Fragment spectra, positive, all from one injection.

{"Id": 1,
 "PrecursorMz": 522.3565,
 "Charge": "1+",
 "peaks": [[184.0735, 100, "C5H15NO4P+"], [520.3401, 89], [104.1073, 81, "C5H14NO+"], [522.3539, 70, "precursor"], [185.0766, 6], [86.0963, 5, "C5H12N+"], [105.1106, 4], [504.3420, 4, "C26H51NO6P+ (loss of H2O)"], [502.3326, 4]]}
ID: lysophosphatidylcholine; LPC 18:1; C26H52NO7P; [M+H]+. RT = 285 s Collision energy 20.

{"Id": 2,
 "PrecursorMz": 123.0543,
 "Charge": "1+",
 "peaks": [[123.0559, 100, "precursor"], [80.0491, 72, "C5H6N+ (loss of HNCO)"], [78.0339, 17, "C5H4N+ (loss of CH3NO)"]]}
ID: [M+H]+ of C6H6N2O: Nicotinamide, NC(=O)c1cccnc1. Class: Pyridines and derivatives. Estimated probability 0.94. RT = 285 s Collision energy 20.
Possible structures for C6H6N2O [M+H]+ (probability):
- 0.94 Nicotinamide, NC(=O)c1cccnc1
- 0.06 other

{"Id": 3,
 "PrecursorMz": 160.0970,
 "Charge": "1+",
 "peaks": [[100.0759, 100, "C5H10NO+ (loss of C2H4O2)"], [72.0807, 17, "C4H10N+ (loss of C3H4O3)"], [83.0491, 6, "C5H7O+ (loss of C2H7NO2)"], [86.0598, 6, "C4H8NO+ (loss of C3H6O2)"]]}
ID: Ion C7H14NO3+, likely [M+H]+ of C7H13NO3; structure open. Estimated probability 0.98. RT = 293 s Collision energy 20.

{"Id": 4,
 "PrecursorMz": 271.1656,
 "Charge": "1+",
 "peaks": [[130.0503, 100, "C5H8NO3+"], [84.0441, 47, "C4H6NO+"], [147.0771, 37, "C5H11N2O3+"], [97.1014, 27, "C7H13+"], [101.0711, 26, "C4H9N2O+"], [129.0667, 25, "C5H9N2O2+"], [125.0961, 23, "C8H13O+"], [225.1128, 21, "C12H17O4+ (loss of CH6N2)"], [253.1077, 11], [103.0390, 11, "C4H7O3+"], [142.1226, 11, "C8H16NO+"], [271.1639, 11, "precursor"], [83.0598, 8, "C4H7N2+"], [131.0533, 7], [89.0593, 6, "C4H9O2+"], [83.0854, 6, "C6H11+"], [133.0862, 6, "C6H13O3+"], [253.1263, 5], [81.0704, 4, "C6H9+"], [254.1341, 4], [69.0699, 4]]}
ID: The ion is C13H23N2O4+. Class: Carboxylic acids and derivatives. Estimated probability 1.00. RT = 299 s Collision energy 20.

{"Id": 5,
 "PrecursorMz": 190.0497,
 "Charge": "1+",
 "peaks": [[162.0560, 100, "C9H8NO2+ (loss of CO)"], [144.0450, 51, "C9H6NO+ (loss of CH2O2)"], [190.0504, 44, "precursor"], [116.0498, 11, "C8H6N+ (loss of C2H2O3)"], [95.0857, 11], [163.0594, 11], [137.0965, 9], [172.0393, 7, "C10H6NO2+ (loss of H2O)"], [89.0387, 6, "C7H5+"], [145.0489, 5], [109.1016, 3], [103.0388, 3], [93.0699, 3], [119.0863, 2]]}
ID: [M+H]+ of C10H7NO3. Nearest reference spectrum Kynurenic acid, O=C(O)c1cc(O)c2ccccc2n1; the fit is partial, so an isomer is as likely. The isomer 1-oxo-1,2-dihydroisoquinoline-3-carboxylic acid (O=C(O)c1cc2ccccc2c(=O)[nH]1) fits about as well. Compound class: Organoheterocyclic compounds / Quinolines and derivatives. RT = 313 s Collision energy 20.

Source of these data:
Organism or sample type: Homo sapiens
MS platform: Bruker Impact II QqTOF
Study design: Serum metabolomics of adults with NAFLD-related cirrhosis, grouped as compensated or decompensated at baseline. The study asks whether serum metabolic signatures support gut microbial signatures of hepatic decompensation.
Preparation in this study: Serum extracted with methanol and methyl tert-butyl ether, polar phase reconstituted in acetonitrile/water; HILIC (SeQuant ZIC-pHILIC) LC-MS/MS on Bruker Impact II QqTOF, data-dependent acquisition, positive mode.
Material: serum
Method: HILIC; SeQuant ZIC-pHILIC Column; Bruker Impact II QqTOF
Clinical group: decompensated NAFLD-related cirrhosis
Run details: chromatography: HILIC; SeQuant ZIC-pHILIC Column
Dataset: Cirrhosis-related metabolomics study
